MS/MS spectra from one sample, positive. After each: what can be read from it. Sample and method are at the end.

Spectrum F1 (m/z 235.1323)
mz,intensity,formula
55.0549,3,C4H7+
57.0706,39,C4H9+
71.0861,2,C5H11+
81.0703,3,C6H9+
89.0601,6,
93.0702,4,C7H9+
95.0858,3,C7H11+
109.1013,3,C8H13+
121.1011,3,
151.0751,7,C9H11O2+ (C5H8O lost)
161.0594,10,C10H9O2+ (C4H10O lost)
161.1322,2,C12H17+ (C2H2O3 lost)
162.0677,3,
175.0751,4,C11H11O2+ (C3H8O lost)
175.1115,3,C12H15O+ (C2H4O2 lost)
179.0699,25,C10H11O3+ (C4H8 lost)
180.0730,2,
189.1270,5,C13H17O+ (CH2O2 lost)
193.0856,4,C11H13O3+ (C3H6 lost)
207.1375,3,C13H19O2+ (CO lost)
217.1219,9,C14H17O2+ (H2O lost)
235.1323,100,precursor
Annotation: Ion formula C14H19O3+; adduct and structure open. Confidence 1.00. Retention time: 275 s.

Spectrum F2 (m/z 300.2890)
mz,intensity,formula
55.0549,28,C4H7+
57.0706,62,C4H9+
67.0548,18,C5H7+
69.0704,91,C5H9+
71.0861,49,C5H11+
81.0703,33,C6H9+
83.0859,100,C6H11+
85.1016,32,C6H13+
95.0858,35,C7H11+
97.1014,86,C7H13+
101.0599,14,C5H9O2+
109.1013,16,C8H13+
111.0442,20,
111.1169,46,C8H15+
113.0598,9,C6H9O2+
125.1324,21,C9H17+
129.0545,15,
240.2680,26,C16H34N+ (C2H4O2 lost)
241.2521,15,C16H33O+ (C2H5NO lost)
256.2266,9,C15H30NO2+ (C3H8 lost)
267.1949,14,
300.2888,9,precursor
Annotation: Ion formula C18H38NO2+; adduct and structure open. Confidence 0.94. Retention time: 276 s.

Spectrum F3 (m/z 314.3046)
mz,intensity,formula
55.0549,28,C4H7+
57.0706,100,C4H9+
67.0548,26,C5H7+
69.0704,83,C5H9+
71.0861,60,C5H11+
81.0703,59,C6H9+
83.0860,94,C6H11+
85.1016,61,C6H13+
95.0858,56,C7H11+
97.1014,85,C7H13+
107.0857,18,C8H11+
109.1013,47,C8H13+
111.1169,43,C8H15+
115.0867,20,
121.1012,23,
123.1168,23,
125.1324,16,C9H17+
135.1166,21,
254.2834,24,
255.2678,20,C17H35O+ (C2H5NO lost)
279.2313,33,
297.2041,17,
Annotation: Ion formula C19H40NO2+; adduct and structure open. Confidence 0.99. Retention time: 276 s.

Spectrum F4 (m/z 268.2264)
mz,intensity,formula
55.0549,34,C4H7+
57.0706,46,C4H9+
60.0450,21,C2H6NO+
67.0548,47,C5H7+
69.0704,88,C5H9+
71.0861,30,C5H11+
81.0703,85,C6H9+
83.0859,77,C6H11+
85.0652,17,C5H9O+
85.1016,17,C6H13+
93.0702,25,C7H9+
95.0858,100,C7H11+
97.1014,51,C7H13+
107.0856,30,C8H11+
109.1013,77,C8H13+
111.1169,26,C8H15+
121.1012,37,
123.1168,35,
135.1166,30,
149.1321,16,C11H17+
226.2524,29,
251.2000,39,C16H27O2+ (NH3 lost)
Annotation: Ion formula C16H30NO2+; adduct and structure open. Confidence 0.99. Retention time: 277 s.

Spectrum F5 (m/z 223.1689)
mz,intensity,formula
57.0342,7,C3H5O+
57.0706,70,C4H9+
67.0548,10,C5H7+
69.0705,7,C5H9+
79.0547,10,C6H7+
81.0703,14,C6H9+
85.0652,45,C5H9O+
93.0702,16,C7H9+
95.0495,7,C6H7O+
95.0858,29,C7H11+
107.0857,13,C8H11+
109.0649,7,C7H9O+
109.1013,14,C8H13+
111.0806,7,C7H11O+
113.0962,7,C7H13O+
121.1012,14,
123.0804,100,C8H11O+
124.0836,10,
137.0959,10,C9H13O+ (C5H10O lost)
149.1322,11,C11H17+ (C3H6O2 lost)
205.1584,8,C14H21O+ (H2O lost)
223.1689,19,precursor
Annotation: Ion formula C14H23O2+; adduct and structure open. Confidence 1.00. Retention time: 279 s.

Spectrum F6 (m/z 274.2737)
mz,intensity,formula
55.0549,3,C4H7+
57.0706,6,C4H9+
69.0704,5,C5H9+
70.0657,3,
71.0861,4,C5H11+
81.0703,6,C6H9+
83.0859,5,C6H11+
85.0652,3,C5H9O+
88.0761,8,
95.0858,8,C7H11+
97.1014,5,C7H13+
102.0916,2,
106.0864,6,
109.1013,13,C8H13+
121.1012,3,
123.1168,9,
137.1323,4,C10H17+
193.1948,3,C14H25+ (C2H11NO2 lost)
197.1897,4,C13H25O+ (C3H11NO lost)
203.1788,3,
256.2629,6,C16H34NO+ (H2O lost)
274.2734,100,precursor
Annotation: Ion formula C16H36NO2+; adduct and structure open. Confidence 1.00. Retention time: 284 s.

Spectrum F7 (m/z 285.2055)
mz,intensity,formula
57.0706,20,C4H9+
67.0548,100,C5H7+
69.0704,31,C5H9+
81.0703,55,C6H9+
83.0860,24,C6H11+
85.0652,47,C5H9O+
93.0702,28,C7H9+
95.0858,63,C7H11+
107.0857,27,C8H11+
109.1013,30,C8H13+
113.0598,45,C6H9O2+
121.1012,38,
123.1168,19,
131.0701,24,C6H11O3+
133.1010,25,C10H13+
135.1166,20,
147.1166,26,C11H15+
203.1791,28,C15H23+ (CH6O4 lost)
221.1895,21,C15H25O+ (CH2O2 + H2O lost)
249.1844,56,C16H25O2+ (2 H2O lost)
251.2002,22,
285.2054,43,precursor
Annotation: Ion formula C16H29O4+; adduct and structure open. Confidence 0.99. Retention time: 288 s.

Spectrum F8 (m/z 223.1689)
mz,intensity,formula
57.0706,73,C4H9+
67.0548,9,C5H7+
69.0705,9,C5H9+
71.0861,10,C5H11+
79.0547,9,C6H7+
81.0703,14,C6H9+
85.0652,50,C5H9O+
93.0702,18,C7H9+
95.0858,28,C7H11+
97.1014,9,C7H13+
107.0857,14,C8H11+
109.0650,9,C7H9O+
109.1013,21,C8H13+
121.1012,15,
123.0804,100,C8H11O+
123.1168,12,
124.0835,8,
135.1167,10,
137.0959,8,C9H13O+ (C5H10O lost)
149.1322,12,C11H17+ (C3H6O2 lost)
197.0957,9,
223.1688,14,precursor
Annotation: Ion formula C14H23O2+; adduct and structure open. Confidence 1.00. Retention time: 290 s.

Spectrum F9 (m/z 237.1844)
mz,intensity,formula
57.0706,89,C4H9+
81.0703,53,C6H9+
85.0652,47,C5H9O+
89.0601,45,
93.0702,51,C7H9+
95.0494,52,C6H7O+
95.0858,69,C7H11+
107.0857,39,C8H11+
109.1013,50,C8H13+
119.0855,26,C9H11+
121.1011,48,
123.0804,34,C8H11O+
135.1167,31,
137.0959,100,C9H13O+
139.0751,37,C8H11O2+ (C7H14 lost)
141.0907,27,C8H13O2+ (C7H12 lost)
161.1322,45,C12H17+ (C3H8O2 lost)
193.1220,28,C12H17O2+ (C3H8 lost)
219.1739,29,C15H23O+ (H2O lost)
221.1168,30,
221.1531,39,C14H21O2+ (CH4 lost)
237.1844,59,precursor
Annotation: Ion formula C15H25O2+; adduct and structure open. Confidence 1.00. Retention time: 290 s.

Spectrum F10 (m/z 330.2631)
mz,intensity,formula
55.0549,24,C4H7+
57.0706,45,C4H9+
67.0548,39,C5H7+
69.0704,49,C5H9+
71.0861,29,C5H11+
81.0703,68,C6H9+
83.0860,46,C6H11+
93.0702,25,C7H9+
95.0858,96,C7H11+
97.1015,37,C7H13+
107.0856,29,C8H11+
109.1013,59,C8H13+
111.0441,28,C6H7O2+
121.1011,41,
123.1168,27,
129.0545,32,C6H9O3+
135.1166,41,
268.2629,71,C17H34NO+ (CH2O3 lost)
269.2663,30,
277.2155,55,C18H29O2+ (2 H2O + NH3 lost)
295.2261,100,C18H31O3+ (H2O + NH3 lost)
313.2188,24,
Annotation: Ion formula C18H36NO4+; adduct and structure open. Confidence 1.00. Retention time: 292 s.

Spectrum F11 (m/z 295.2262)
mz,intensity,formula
57.0706,96,C4H9+
67.0548,51,C5H7+
69.0704,68,C5H9+
71.0861,73,C5H11+
81.0703,84,C6H9+
83.0859,67,C6H11+
85.1016,71,C6H13+
89.0601,65,
93.0702,42,C7H9+
95.0858,100,C7H11+
97.1014,58,C7H13+
107.0857,50,C8H11+
109.1013,69,C8H13+
113.0962,41,C7H13O+
121.1012,42,
133.1010,53,C10H13+
135.1167,36,
151.0962,57,
221.1168,34,
277.2155,33,C18H29O2+ (H2O lost)
279.2313,47,
295.2253,44,precursor
Annotation: Ion formula C18H31O3+; adduct and structure open. Confidence 1.00. Retention time: 292 s.

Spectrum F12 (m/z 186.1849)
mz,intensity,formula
57.0706,1,C4H9+
69.0705,1,
71.0861,5,C5H11+
74.0606,1,
81.0704,1,
83.0860,1,
84.9602,1,
95.0859,1,
107.0857,1,
116.1071,31,C6H14NO+ (C5H10 lost)
116.9517,1,
117.1104,2,
118.9674,1,
119.9752,1,
130.1225,1,
131.0854,1,
145.1010,2,
186.1850,100,precursor
Annotation: Ion C11H24NO+, likely [M+H]+ of C11H23NO; structure open. Confidence 0.97. Retention time: 293 s.
Structure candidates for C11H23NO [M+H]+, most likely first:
- 4-methyl-N-(2-methylbutyl)pentanamide, CCC(C)CNC(=O)CCC(C)C (0.18)
- CCC(C)CNC(=O)C(C)C(C)C (in silico) (0.13)
- N-[(2S)-2-methylbutyl]hexanamide, CCCCCC(=O)NCC(C)CC (0.11)
- N-pentylhexanamide, CCCCCNC(=O)CCCCC (0.05)
- 3-methyl-N-(2-methylbutyl)pentanamide, CCC(C)CNC(=O)CC(C)CC (0.03)
- not listed (0.50)

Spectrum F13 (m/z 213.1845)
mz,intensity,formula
55.0549,47,C4H7+
57.0342,54,C3H5O+
57.0706,100,C4H9+
67.0548,36,C5H7+
69.0705,93,C5H9+
71.0497,39,C4H7O+
71.0861,64,C5H11+
81.0704,68,C6H9+
83.0860,65,C6H11+
85.0652,56,C5H9O+
85.1016,31,C6H13+
95.0859,93,C7H11+
97.1015,73,C7H13+
99.0807,42,C6H11O+
107.0857,27,C8H11+
109.1013,52,C8H13+
111.1170,30,C8H15+
113.0962,81,C7H13O+
121.1012,35,
123.1168,37,
177.1635,40,C13H21+ (2 H2O lost)
195.1740,37,C13H23O+ (H2O lost)
Annotation: Ion C13H25O2+, likely [M+H]+ of C13H24O2; structure open. Confidence 0.91. Retention time: 293 s.

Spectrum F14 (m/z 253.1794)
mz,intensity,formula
57.0706,72,C4H9+
69.0705,20,C5H9+
71.0497,14,C4H7O+
81.0703,24,C6H9+
83.0859,17,C6H11+
85.0652,24,C5H9O+
93.0702,16,C7H9+
95.0494,15,C6H7O+
95.0858,28,C7H11+
107.0857,18,C8H11+
109.1013,22,C8H13+
121.1012,19,
123.1168,16,
137.0959,26,C9H13O+
141.0544,55,C7H9O3+
151.1115,18,C10H15O+
161.1322,14,C12H17+ (C3H8O3 lost)
179.1064,24,C11H15O2+ (C4H10O lost)
197.1169,100,C11H17O3+ (C4H8 lost)
198.1202,14,
237.1844,16,
253.1793,29,precursor
Annotation: Ion C15H25O3+, likely [M+H]+ of C15H24O3; structure open. Confidence 0.92. Retention time: 294 s.

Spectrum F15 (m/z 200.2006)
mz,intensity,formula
55.0549,3,
57.0706,5,C4H9+
60.0451,3,
69.0704,4,
71.0861,4,
81.0703,3,
83.0860,4,C6H11+
95.0858,5,C7H11+
97.1015,4,
128.1433,100,C8H18N+ (C4H8O lost)
128.9507,4,
129.1466,4,
130.1225,6,C7H16NO+ (C5H10 lost)
141.1384,22,
142.1417,8,
144.1381,3,
145.1009,3,
158.1902,3,
159.1165,3,
170.1774,26,
171.1808,12,
200.2006,57,precursor
Annotation: Ion C12H26NO+, likely [M+H]+ of C12H25NO; structure open. Confidence 0.91. Retention time: 294 s.

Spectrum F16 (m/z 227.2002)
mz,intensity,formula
55.0550,27,C4H7+
57.0342,15,C3H5O+
57.0706,23,C4H9+
67.0548,28,C5H7+
69.0705,32,C5H9+
71.0497,15,C4H7O+
81.0704,56,C6H9+
83.0860,46,C6H11+
85.0652,16,C5H9O+
95.0859,100,C7H11+
97.1015,26,C7H13+
107.0857,18,C8H11+
109.1014,73,C8H13+
121.1012,19,
123.1168,20,
135.1167,22,
149.1323,15,C11H17+ (C3H10O2 lost)
151.0388,16,
151.1479,16,C11H19+ (C3H8O2 lost)
175.1479,24,C13H19+ (CH8O2 lost)
191.1791,19,C14H23+ (2 H2O lost)
227.2002,21,precursor
Annotation: Ion C14H27O2+, likely [M+H]+ of C14H26O2; structure open. Confidence 0.96. Retention time: 296 s.

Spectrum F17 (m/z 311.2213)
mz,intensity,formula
57.0706,49,C4H9+
67.0548,35,C5H7+
69.0705,41,C5H9+
71.0861,32,C5H11+
81.0704,69,C6H9+
83.0860,35,C6H11+
93.0702,32,C7H9+
95.0859,100,C7H11+
107.0858,37,C8H11+
109.1013,65,C8H13+
121.1012,33,
127.1117,46,C8H15O+
133.1011,30,C10H13+
137.0959,30,C9H13O+
151.1116,29,C10H15O+
155.1064,58,C9H15O2+
155.1428,33,C10H19O+
193.1221,55,C12H17O2+
221.1169,67,
239.1273,77,C13H19O4+ (C5H12 lost)
275.2000,28,C18H27O2+ (2 H2O lost)
293.2105,73,C18H29O3+ (H2O lost)
Annotation: Ion formula C18H31O4+; adduct and structure open. Confidence 1.00. Retention time: 296 s.

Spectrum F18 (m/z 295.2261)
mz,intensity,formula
55.0549,32,C4H7+
57.0705,100,C4H9+
67.0548,33,C5H7+
69.0704,89,C5H9+
71.0860,57,C5H11+
81.0703,58,C6H9+
83.0859,79,C6H11+
85.0288,31,C4H5O2+
85.1015,38,C6H13+
93.0702,30,C7H9+
95.0858,73,C7H11+
97.1014,58,C7H13+
107.0856,33,C8H11+
109.1012,45,C8H13+
111.1169,34,C8H15+
121.1011,37,
133.1010,33,C10H13+
165.0179,75,
254.2836,42,
277.1792,32,
277.2155,51,C18H29O2+ (H2O lost)
295.2256,66,precursor
Annotation: Ion formula C18H31O3+; adduct and structure open. Confidence 1.00. Retention time: 303 s.

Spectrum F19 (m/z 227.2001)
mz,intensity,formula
55.0549,27,C4H7+
57.0342,23,C3H5O+
57.0706,47,C4H9+
67.0548,33,C5H7+
69.0704,38,C5H9+
71.0497,25,C4H7O+
71.0861,24,C5H11+
81.0703,59,C6H9+
83.0859,45,C6H11+
85.0652,29,C5H9O+
90.9770,23,
95.0858,100,C7H11+
97.1014,30,C7H13+
99.0807,21,C6H11O+
107.0856,18,C8H11+
109.1013,70,C8H13+
121.1011,21,
135.1166,22,
149.1322,17,C11H17+ (C3H10O2 lost)
175.1478,29,C13H19+ (CH8O2 lost)
191.1790,17,C14H23+ (2 H2O lost)
227.2000,46,precursor
Annotation: Ion C14H27O2+, likely [M+H]+ of C14H26O2; structure open. Confidence 0.96. Retention time: 306 s.

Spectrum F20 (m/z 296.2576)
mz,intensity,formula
55.0549,23,C4H7+
57.0706,59,C4H9+
67.0548,46,C5H7+
69.0704,65,C5H9+
71.0861,34,C5H11+
81.0703,83,C6H9+
83.0860,59,C6H11+
85.1016,52,C6H13+
93.0702,24,C7H9+
95.0858,100,C7H11+
97.1015,43,C7H13+
107.0857,25,C8H11+
109.1013,73,C8H13+
111.1169,21,C8H15+
113.0962,33,C7H13O+
121.1012,28,
123.1168,36,
133.1010,23,C10H13+
135.1167,23,
149.1323,21,C11H17+
254.2837,24,
279.2313,87,C18H31O2+ (NH3 lost)
Annotation: Ion formula C18H34NO2+; adduct and structure open. Confidence 0.99. Retention time: 314 s.

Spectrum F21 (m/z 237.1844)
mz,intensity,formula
57.0706,94,C4H9+
67.0548,11,C5H7+
71.0497,11,C4H7O+
71.0861,68,C5H11+
79.0547,11,C6H7+
81.0703,14,C6H9+
83.0860,15,C6H11+
85.0652,17,C5H9O+
93.0702,18,C7H9+
95.0858,25,C7H11+
99.0807,35,C6H11O+
107.0857,12,C8H11+
109.1013,14,C8H13+
121.1012,16,
123.0804,100,C8H11O+
125.0596,13,C7H9O2+
137.0959,32,C9H13O+
151.1115,13,C10H15O+ (C5H10O lost)
165.0907,22,C10H13O2+ (C5H12 lost)
181.1219,18,C11H17O2+ (C4H8 lost)
221.1532,10,C14H21O2+ (CH4 lost)
237.1844,20,precursor
Annotation: Ion formula C15H25O2+; adduct and structure open. Confidence 1.00. Retention time: 315 s.

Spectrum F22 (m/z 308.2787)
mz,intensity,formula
57.0706,20,C4H9+
69.0704,1,
71.0861,24,C5H11+
72.0894,1,
73.0653,1,
83.0859,3,
85.1016,23,C6H13+
86.1049,2,
89.0600,100,
90.0634,4,
95.0858,1,
97.1014,1,
99.1170,1,
107.0704,5,C4H11O3+
133.0857,23,
134.0890,2,
151.0962,80,C6H15O4+
152.0994,6,
291.2522,12,
292.2558,2,
Annotation: Ion C16H38NO4+, likely [M+NH4]+ of C16H34O4; structure open. Confidence 0.98. Retention time: 320 s.
Structure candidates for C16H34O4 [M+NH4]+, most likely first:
- 2-[2-(2-decoxyethoxy)ethoxy]ethanol, CCCCCCCCCCOCCOCCOCCO (0.49)
- 2-[2-[2-(8-methylnonoxy)ethoxy]ethoxy]ethanol, CC(C)CCCCCCCOCCOCCOCCO (0.14)
- 2-[2-[2-(3-methylnonoxy)ethoxy]ethoxy]ethanol, CCCCCCC(C)CCOCCOCCOCCO (0.06)
- 2-[2-[2-(7-methylnonoxy)ethoxy]ethoxy]ethanol, CCC(C)CCCCCCOCCOCCOCCO (0.04)
- not listed (0.27)

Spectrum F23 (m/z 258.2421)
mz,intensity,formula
57.0705,16,C4H9+
58.0658,5,C3H8N+
62.0607,13,C2H8NO+
69.0704,2,
71.0860,9,C5H11+
72.0449,14,C3H6NO+
83.0860,1,
85.1016,4,C6H13+
86.0604,2,
90.0553,2,
95.0858,2,
109.1013,3,
123.1168,1,
205.1950,1,
212.2368,10,C14H30N+ (CH2O2 lost)
213.2404,2,
230.2473,91,C14H32NO+ (CO lost)
231.2507,16,
240.2316,34,C15H30NO+ (H2O lost)
241.2161,3,
241.2350,6,
258.2421,100,precursor
Annotation: Ion C15H32NO2+, likely [M+H]+ of C15H31NO2; structure open. Class: Carboxylic acids and derivatives. Confidence 0.93. Retention time: 321 s.
Structure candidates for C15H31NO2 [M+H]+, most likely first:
- CCCCCCCCCCCCN(C=O)CCO (in silico) (0.20)
- not listed (0.80)

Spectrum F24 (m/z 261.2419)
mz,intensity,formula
55.0549,5,C4H7+
57.0706,100,C4H9+
59.0498,32,C3H7O+
69.0704,10,C5H9+
71.0861,91,C5H11+
72.0895,5,
81.0703,7,C6H9+
83.0860,15,C6H11+
85.1016,82,C6H13+
86.1050,6,
89.0601,13,
95.0858,7,C7H11+
103.0756,16,C5H11O2+
107.0704,12,C4H11O3+
107.0857,6,C8H11+
109.1013,6,C8H13+
121.1011,5,
165.0544,12,
179.1063,7,
191.1791,13,C14H23+ (CH10O3 lost)
221.1168,28,
243.1738,8,
Annotation: Ion C15H33O3+, likely [M+H]+ of C15H32O3; structure open. Confidence 0.98. Retention time: 329 s.

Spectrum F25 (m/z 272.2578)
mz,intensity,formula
57.0706,18,C4H9+
62.0607,100,C2H8NO+
67.0548,5,C5H7+
69.0704,10,C5H9+
71.0861,12,C5H11+
81.0703,12,C6H9+
83.0860,7,C6H11+
85.1016,5,C6H13+
95.0858,18,C7H11+
97.1015,7,C7H13+
107.0856,5,C8H11+
109.1013,17,C8H13+
121.1011,6,
123.1168,10,
137.1322,5,C10H17+
149.1322,7,C11H17+
163.1478,16,
230.2472,9,C14H32NO+ (C2H2O lost)
254.2473,7,C16H32NO+ (H2O lost)
255.1738,7,
255.2312,22,C16H31O2+ (NH3 lost)
272.2578,26,precursor
Annotation: Fragments are those of a N-acylethanolamine. Mass fits NAE 14:0, C16H33NO2, as [M+H]+. Retention time: 329 s.

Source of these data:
Acquired on: Q Exactive
Run type: blank
Dataset: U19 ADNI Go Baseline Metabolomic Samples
